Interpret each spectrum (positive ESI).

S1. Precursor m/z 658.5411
>25%: 59.061, 81.071 [C6H9+], 95.086 [C7H11+], 147.117 [C11H15+], 161.133 [C12H17+], 369.352 [C27H45+], 577.464 [C39H61O3+ loss of C2H11NO2]
5-25%: 67.055 [C5H7+], 69.071 [C5H9+], 71.086 [C5H11+], 83.086 [C6H11+], 93.070 [C7H9+], 97.102 [C7H13+], 107.086 [C8H11+], 109.102 [C8H13+], 119.086 [C9H11+], 121.102 [C9H13+], 123.117 [C9H15+], 125.096 [C8H13O+], 133.101 [C10H13+], 135.117 [C10H15+], 149.133 [C11H17+], 159.117 [C12H15+], 175.148 [C13H19+], 227.128 [C12H19O4+], 370.355, 578.464, 609.490 [C40H65O4+ loss of CH7NO]
Interpretation: Ion C41H72NO5+, likely [M+NH4]+ of C41H68O5; structure open. Likely class: Steroids and steroid derivatives. Retention 628 s.

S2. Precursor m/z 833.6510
>25%: 59.061 [C2H7N2+], 86.097 [C5H12N+], 146.982 [C2H5NaO4P+], 184.074, 650.585, 774.580 [C44H82NNaO6P+ loss of C3H9N], 833.654 [C47H91N2NaO6P+ precursor]
5-25%: 67.055 [C5H7+], 71.074, 79.055 [C6H7+], 81.071 [C6H9+], 83.086 [C6H11+], 88.113 [C5H14N+], 93.071 [C7H9+], 95.087 [C7H11+], 102.129 [C6H16N+], 369.353, 651.589, 775.581
<5%: 69.071 [C5H9+], 91.937, 97.102, 109.102, 121.102 [C9H13+], 161.133, 185.077, 529.395, 767.621
Interpretation: Ion C47H91N2NaO6P+, likely [M+Na]+ of C47H91N2O6P; structure open. Retention 631 s.

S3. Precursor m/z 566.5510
>25%: 236.237 [C16H30N+], 264.269 [C18H34N+], 548.540 [C36H70NO2+ loss of H2O]
5-25%: 59.061, 82.066 [C5H8N+], 95.086 [C7H11+], 252.269 [C17H34N+], 265.273, 282.280 [C18H36NO+], 530.529 [C36H68NO+ loss of 2 H2O], 549.546
<5%: 57.071, 67.055 [C5H7+], 81.071, 83.086, 93.070, 224.237, 254.247
Interpretation: Fragments are those of a ceramide. Mass fits Cer 36:1;O2, C36H71NO3, as [M+H]+. Retention 632 s.

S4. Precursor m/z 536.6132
>25%: 88.113 [C5H14N+], 536.613 [C37H78N+ precursor]
5-25%: 57.071 [C4H9+], 89.116
<5%: 57.959, 59.061, 71.086 [C5H11+], 74.097, 75.041, 81.071, 85.102 [C6H13+], 91.929, 148.885, 256.170, 282.279, 284.331 [C19H42N+], 285.335, 369.355, 474.681, 520.362
Interpretation: Composition C37H78N+; not identified further. Likely class: Organonitrogen compounds. Retention 642 s.

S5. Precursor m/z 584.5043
>25%: 369.352 [C27H45+]
5-25%: 69.071 [C5H9+], 71.086 [C5H11+], 81.071 [C6H9+], 83.086 [C6H11+], 93.070 [C7H9+], 95.086 [C7H11+], 97.102 [C7H13+], 105.070 [C8H9+], 107.086 [C8H11+], 109.102 [C8H13+], 119.086 [C9H11+], 121.102 [C9H13+], 123.117 [C9H15+], 133.101 [C10H13+], 135.117 [C10H15+], 147.117 [C11H15+], 149.133 [C11H17+], 161.133 [C12H17+], 175.148 [C13H19+], 243.211 [C18H27+], 370.355
<5%: 67.055 [C5H7+], 111.117, 189.164 [C14H21+], 203.179, 215.180 [C16H23+], 259.242
Interpretation: Ion formula probably C38H66NO3+. Retention 644 s.
Chance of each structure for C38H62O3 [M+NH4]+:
- 10% CC(C)=CCCC(C)=CCOC(=O)OC1CCC2(C)C(=CCC3C2CCC2(C)C(C(C)CCCC(C)C)CCC32)C1
- 90% not listed

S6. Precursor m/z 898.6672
>25%: 67.055 [C5H7+], 81.071 [C6H9+], 86.097 [C5H12N+], 95.086 [C7H11+], 146.982 [C2H5NaO4P+], 184.074, 839.593 [C49H85NaO7P+ loss of C3H9N], 898.667 [C52H94NNaO7P+ precursor]
5-25%: 69.071 [C5H9+], 71.074, 79.055 [C6H7+], 83.086 [C6H11+], 88.113 [C5H14N+], 93.071 [C7H9+], 97.102 [C7H13+], 102.129 [C6H16N+], 109.102 [C8H13+], 715.604, 840.596
<5%: 85.102 [C6H13+], 91.055 [C7H7+], 105.071 [C8H9+], 119.086 [C9H11+], 123.117 [C9H15+], 125.001, 599.506, 625.445, 716.602
Interpretation: Composition C52H94NNaO7P+; not identified further. Another ion of the same compound would help confirm this. Retention 651 s.

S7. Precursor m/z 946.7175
>25%: 264.269 [C18H34N+], 604.603 [C40H78NO2+]
5-25%: 67.055 [C5H7+], 79.055 [C6H7+], 81.071 [C6H9+], 82.066 [C5H8N+], 95.086 [C7H11+], 184.074, 252.269 [C17H34N+], 265.272, 282.279 [C18H36NO+], 605.607, 928.708 [C52H98NO12+ loss of H2O], 929.715
<5%: 69.071, 83.086, 91.055, 93.071 [C7H9+], 97.102, 107.086, 109.102 [C8H13+], 121.102, 135.117, 149.133, 236.238, 586.595, 765.600, 865.692
Interpretation: Ion C52H100NO13+, likely [M+H]+ of C52H99NO13; structure open. Likely class: Sphingolipids. Retention 655 s.

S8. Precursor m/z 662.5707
>25%: 81.071 [C6H9+], 95.086 [C7H11+], 109.102 [C8H13+], 135.117 [C10H15+], 147.117 [C11H15+], 161.133 [C12H17+], 341.305 [C21H41O3+], 369.352 [C27H45+], 495.267
5-25%: 57.071 [C4H9+], 67.055 [C5H7+], 69.071 [C5H9+], 71.086 [C5H11+], 83.086 [C6H11+], 91.055 [C7H7+], 93.071 [C7H9+], 105.071 [C8H9+], 107.086 [C8H11+], 119.086 [C9H11+], 133.102 [C10H13+], 203.180 [C15H23+], 287.239 [C20H31O+], 327.079, 383.140, 383.332, 439.204, 551.329, 607.393
Interpretation: Ion formula probably C41H76NO5+. Retention 657 s.

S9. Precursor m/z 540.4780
>25%: 81.071 [C6H9+], 95.086 [C7H11+], 109.102 [C8H13+], 147.117 [C11H15+], 161.133 [C12H17+], 369.352 [C27H45+], 540.478 [C36H62NO2+ precursor]
5-25%: 67.055 [C5H7+], 69.071 [C5H9+], 71.086, 83.086 [C6H11+], 93.071 [C7H9+], 97.102 [C7H13+], 105.070 [C8H9+], 107.086 [C8H11+], 111.117 [C8H15+], 119.086 [C9H11+], 121.102 [C9H13+], 123.117 [C9H15+], 133.102 [C10H13+], 135.117 [C10H15+], 149.133 [C11H17+], 172.133 [C9H18NO2+], 175.148 [C13H19+], 189.164 [C14H21+], 215.180 [C16H23+], 243.211 [C18H27+], 370.356
Interpretation: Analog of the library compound (CC(C)CCCC(C)C1CCC2C3CC=C4CC(NC5(C(=O)O)CCCC5)CCC4(C)C3CCC12C); mass difference +42.0470, +C3H6. So [M+H]+ of C36H61NO2. Retention 664 s.

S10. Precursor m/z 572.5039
>25%: 147.117 [C11H15+], 369.352 [C27H45+], 540.478
5-25%: 69.071 [C5H9+], 71.086, 81.071 [C6H9+], 83.086 [C6H11+], 93.071 [C7H9+], 95.086 [C7H11+], 97.102 [C7H13+], 107.086 [C8H11+], 109.102 [C8H13+], 119.086 [C9H11+], 121.102 [C9H13+], 123.117 [C9H15+], 133.102 [C10H13+], 135.117 [C10H15+], 149.133 [C11H17+], 161.133 [C12H17+], 172.133, 175.148 [C13H19+], 189.164 [C14H21+], 215.180 [C16H23+], 243.211 [C18H27+], 370.355, 541.481
<5%: 105.071 [C8H9+], 111.117 [C8H15+]
Interpretation: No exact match. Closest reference: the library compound, CC(C)CCCC(C)C1CCC2C3CC=C4CC(NC(C(=O)O)C(C)O)CCC4(C)C3CCC12C ([M+H]+ 488.4098), shifted by +84.0939 (+C6H12). That gives C37H65NO3 ([M+H]+). The formula is firmer than the structure. Retention 666 s.

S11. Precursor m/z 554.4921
>25%: 95.086 [C7H11+], 135.117 [C10H15+], 147.117 [C11H15+], 161.133 [C12H17+], 369.352 [C27H45+], 554.494 [C37H64NO2+ precursor]
5-25%: 58.066, 69.071 [C5H9+], 71.086, 81.071 [C6H9+], 83.086 [C6H11+], 93.071 [C7H9+], 97.102 [C7H13+], 105.071 [C8H9+], 107.086 [C8H11+], 109.102 [C8H13+], 119.086 [C9H11+], 121.102 [C9H13+], 123.118 [C9H15+], 133.101 [C10H13+], 149.133 [C11H17+], 175.148 [C13H19+], 186.149 [C10H20NO2+], 189.165 [C14H21+], 215.181 [C16H23+], 296.332, 370.354, 508.546
Interpretation: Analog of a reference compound (CC(C)CCCC(C)C1CCC2C3CC=C4CC(NC5(C(=O)O)CCCC5)CCC4(C)C3CCC12C); mass difference +56.0626, +C4H8. That gives C37H63NO2 ([M+H]+). The formula is firmer than the structure. Retention 679 s.

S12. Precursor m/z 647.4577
>25%: 147.117 [C11H15+], 647.459 [C42H64O3P+ precursor]
5-25%: 57.071 [C4H9+], 235.052 [C12H12O3P+], 264.269, 291.115 [C16H20O3P+], 347.177 [C20H28O3P+], 441.292
<5%: 81.070 [C6H9+], 91.055 [C7H7+], 95.086 [C7H11+], 105.070 [C8H9+], 109.102 [C8H13+], 119.086 [C9H11+], 133.102 [C10H13+], 148.120, 159.021 [C6H8O3P+], 161.133 [C12H17+], 189.164 [C14H21+], 292.119, 329.167, 348.181, 367.147 [C22H24O3P+], 369.351 [C27H45+], 370.355, 385.229, 442.295, 591.398 [C38H56O3P+ loss of C4H8]
Interpretation: Ion C42H64O3P+, likely [M+H]+ of C42H63O3P; structure open. Likely class: Benzene and substituted derivatives. Retention 680 s.
Chance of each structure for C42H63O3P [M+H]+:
- 30% Irgafos 168, CC(C)(C)c1ccc(OP(Oc2ccc(C(C)(C)C)cc2C(C)(C)C)Oc2ccc(C(C)(C)C)cc2C(C)(C)C)c(C(C)(C)C)c1
- 7% tris(3,5-ditert-butylphenyl) phosphite, CC(C)(C)c1cc(OP(Oc2cc(C(C)(C)C)cc(C(C)(C)C)c2)Oc2cc(C(C)(C)C)cc(C(C)(C)C)c2)cc(C(C)(C)C)c1
- 63% not listed

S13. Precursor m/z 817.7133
>25%: 88.113 [C5H14N+], 184.074
5-25%: 86.097 [C5H12N+], 125.000 [C2H6O4P+], 367.336 [C27H43+]
<5%: 60.082, 71.086, 81.071, 83.086, 95.086, 109.101, 159.117, 185.077, 277.216 [C18H29O2+], 295.227, 399.364, 403.313, 817.717 [C47H98N2O6P+ precursor]
Interpretation: [M+H]+ of SM 42:0;O2, C47H97N2O6P (rule-based lipid annotation). Retention 688 s.

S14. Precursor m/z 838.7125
>25%: 59.061, 67.055 [C5H7+], 69.071 [C5H9+], 71.050 [C4H7O+], 71.086 [C5H11+], 74.097, 81.071 [C6H9+], 83.086 [C6H11+], 88.113, 93.071 [C7H9+], 95.086 [C7H11+], 97.102 [C7H13+], 107.086 [C8H11+], 109.102 [C8H13+], 111.117 [C8H15+], 121.102 [C9H13+], 135.117 [C10H15+], 159.117 [C12H15+], 367.336 [C27H43+], 399.363 [C28H47O+], 475.379, 493.391 [C30H53O5+], 507.406 [C31H55O5+], 603.536 [C39H71O4+], 757.634 [C48H85O6+ loss of C2H11NO2], 758.638
5-25%: 147.117 [C11H15+], 405.310
Interpretation: Composition C50H96NO8+; not identified further. Likely class: Glycerolipids. Retention 693 s.

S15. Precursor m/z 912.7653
>25%: 67.055 [C5H7+], 69.071 [C5H9+], 74.097, 79.055 [C6H7+], 81.071 [C6H9+], 83.086 [C6H11+], 88.113, 91.055 [C7H7+], 93.071 [C7H9+], 95.086 [C7H11+], 105.070 [C8H9+], 107.086 [C8H11+], 109.102 [C8H13+], 119.086 [C9H11+], 121.101 [C9H13+], 131.086 [C10H11+], 133.101 [C10H13+], 135.117 [C10H15+], 147.117 [C11H15+], 159.117 [C12H15+], 259.205 [C18H27O+], 277.217 [C18H29O2+], 335.219, 595.473 [C39H63O4+], 601.520 [C39H69O4+], 877.728 [C57H97O6+ loss of H2O + NH3], 878.733
5-25%: 161.133 [C12H17+]
Interpretation: Composition C57H102NO7+; not identified further. Likely class: Glycerolipids. Retention 694 s.

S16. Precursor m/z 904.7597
>25%: 67.055 [C5H7+], 69.071 [C5H9+], 71.086 [C5H11+], 79.055 [C6H7+], 81.071 [C6H9+], 83.086 [C6H11+], 93.071 [C7H9+], 95.086 [C7H11+], 105.070 [C8H9+], 107.086 [C8H11+], 109.102 [C8H13+], 121.102 [C9H13+], 277.216 [C18H29O2+], 575.504 [C37H67O4+], 589.484 [C37H65O5+], 613.482
5-25%: 85.102 [C6H13+], 88.113, 91.055 [C7H7+], 95.050 [C6H7O+], 97.102 [C7H13+], 102.128, 119.086 [C9H11+], 133.101 [C10H13+], 135.117 [C10H15+], 161.133 [C12H17+], 261.088, 853.730
Interpretation: Composition C55H102NO8+; not identified further. Retention 696 s.

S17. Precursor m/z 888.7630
>25%: 67.055 [C5H7+], 69.071 [C5H9+], 79.055 [C6H7+], 81.071 [C6H9+], 83.086 [C6H11+], 88.113, 93.071 [C7H9+], 95.086 [C7H11+], 107.086 [C8H11+], 109.102 [C8H13+], 121.102 [C9H13+], 135.117 [C10H15+], 261.222 [C18H29O+], 575.504 [C37H67O4+], 597.488, 853.728 [C55H97O6+ loss of H2O + NH3], 854.731
5-25%: 71.086 [C5H11+], 97.102 [C7H13+], 105.070 [C8H9+], 119.086 [C9H11+], 123.117 [C9H15+], 133.102 [C10H13+], 147.117 [C11H15+], 149.133 [C11H17+], 163.148 [C12H19+], 243.211 [C18H27+], 573.488 [C37H65O4+]
Interpretation: Composition C55H102NO7+; not identified further. Retention 699 s.

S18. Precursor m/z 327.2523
>25%: 55.055 [C4H7+], 67.055 [C5H7+], 71.050, 81.071 [C6H9+], 83.086 [C6H11+], 93.071 [C7H9+], 95.086 [C7H11+], 109.102 [C8H13+], 119.086 [C9H11+], 137.096 [C9H13O+], 155.107 [C9H15O2+], 173.118, 277.216 [C18H29O2+ loss of CH6O2], 295.226, 309.243
5-25%: 69.071 [C5H9+], 79.055 [C6H7+], 91.055 [C7H7+], 105.071 [C8H9+], 107.086 [C8H11+], 111.081 [C7H11O+], 115.112, 121.102 [C9H13+], 133.102 [C10H13+], 135.117 [C10H15+], 139.112 [C9H15O+], 147.117 [C11H15+], 149.133 [C11H17+]
Interpretation: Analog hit: FA 18:1;O methyl ester | [M+H-H2O]+ | delta +31.9898 | +O2. Ion formula C19H35O4+. Treat the relationship as a lead only. Retention 700 s.

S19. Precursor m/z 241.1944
>25%: 241.195 [C18H25+ precursor]
5-25%: 81.070 [C6H9+], 106.066, 117.070 [C9H9+], 129.070 [C10H9+], 131.086 [C10H11+], 143.086 [C11H11+ loss of C7H14], 147.117 [C11H15+ loss of C7H10], 159.117 [C12H15+ loss of C6H10], 161.133 [C12H17+ loss of C6H8], 171.117 [C13H15+ loss of C5H10], 173.133 [C13H17+ loss of C5H8], 185.133 [C14H17+ loss of C4H8], 199.148 [C15H19+ loss of C3H6]
<5%: 57.071 [C4H9+], 69.070 [C5H9+], 79.055 [C6H7+], 90.977, 91.055 [C7H7+], 93.070 [C7H9+], 98.976, 104.993, 105.070 [C8H9+], 133.102 [C10H13+], 141.128, 145.102 [C11H13+ loss of C7H12], 157.101 [C12H13+ loss of C6H12], 200.151
Interpretation: Composition C18H25+; not identified further. Retention 710 s.

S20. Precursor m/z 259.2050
>25%: 81.070 [C6H9+], 95.086 [C7H11+], 105.070 [C8H9+], 113.060, 117.070 [C9H9+], 119.086 [C9H11+], 131.086 [C10H11+], 133.101 [C10H13+], 143.086 [C11H11+], 147.117 [C11H15+], 161.133 [C12H17+ loss of C6H10O], 171.117 [C13H15+ loss of C5H12O], 173.132 [C13H17+ loss of C5H10O], 185.133 [C14H17+ loss of C4H10O], 189.128 [C13H17O+ loss of C5H10], 198.185, 199.148 [C15H19+ loss of C3H8O], 241.195 [C18H25+ loss of H2O], 259.206 [C18H27O+ precursor]
5-25%: 69.071 [C5H9+], 83.086 [C6H11+], 91.055 [C7H7+], 93.070 [C7H9+], 107.086 [C8H11+], 109.102 [C8H13+], 129.070 [C10H9+], 157.101 [C12H13+], 175.148 [C13H19+ loss of C5H8O]
Interpretation: Composition C18H27O+; not identified further. Likely class: Fatty Acyls. Retention 710 s.

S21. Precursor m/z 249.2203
>25%: 67.055 [C5H7+], 69.071 [C5H9+], 81.034 [C5H5O+], 81.071 [C6H9+], 95.050 [C6H7O+], 151.112 [C10H15O+ loss of C7H14], 249.221 [C17H29O+ precursor]
5-25%: 55.055 [C4H7+], 79.055 [C6H7+], 83.050 [C5H7O+], 83.086 [C6H11+], 91.055 [C7H7+], 93.071 [C7H9+], 95.086 [C7H11+], 97.102 [C7H13+], 105.070 [C8H9+], 107.086 [C8H11+], 109.065 [C7H9O+], 109.102 [C8H13+], 121.101 [C9H13+], 123.117 [C9H15+], 133.101 [C10H13+], 135.117 [C10H15+], 137.132 [C10H17+], 161.132 [C12H17+ loss of C5H12O], 165.128 [C11H17O+ loss of C6H12], 179.144 [C12H19O+ loss of C5H10], 231.211 [C17H27+ loss of H2O]
Interpretation: Composition C17H29O+; not identified further. Retention 711 s.

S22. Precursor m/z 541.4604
>25%: 147.117 [C11H15+], 369.352 [C27H45+]
5-25%: 57.071 [C4H9+], 69.071 [C5H9+], 71.086 [C5H11+], 81.071 [C6H9+], 83.086 [C6H11+], 85.102 [C6H13+], 93.070 [C7H9+], 95.086 [C7H11+], 97.102 [C7H13+], 105.071 [C8H9+], 107.086 [C8H11+], 109.102 [C8H13+], 121.102 [C9H13+], 135.117 [C10H15+], 161.133 [C12H17+], 175.149 [C13H19+], 370.355
<5%: 67.055 [C5H7+], 119.086 [C9H11+], 123.117 [C9H15+], 133.101, 137.133, 149.133 [C11H17+], 163.149, 189.164 [C14H21+], 257.227
Interpretation: Ion C36H61O3+, likely [M+H]+ of C36H60O3; structure open. Likely class: Steroids and steroid derivatives. Retention 711 s.
Chance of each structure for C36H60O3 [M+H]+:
- 16% CC(=O)CCCCCCC(=O)OC1CCC2(C)C(=CCC3C2CCC2(C)C(C(C)CCCC(C)C)CCC32)C1
- 11% CC(C)CCCC(C)C1CCC2C3CC=C4CC(OC(=O)CCCCCCCC=O)CCC4(C)C3CCC12C
- 5% CC(C)CCCC(C)C1CCC2C3CC=C4CC(OC(=O)CCC(=O)CC(C)(C)C)CCC4(C)C3CCC12C
- 68% not listed

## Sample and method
Organism or sample type: Homo sapiens
Extract: chloroform/methanol (2:1)
Material: plasma
Dataset: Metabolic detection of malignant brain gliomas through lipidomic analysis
Tags: Malignant brain gliomas, Lipidomics
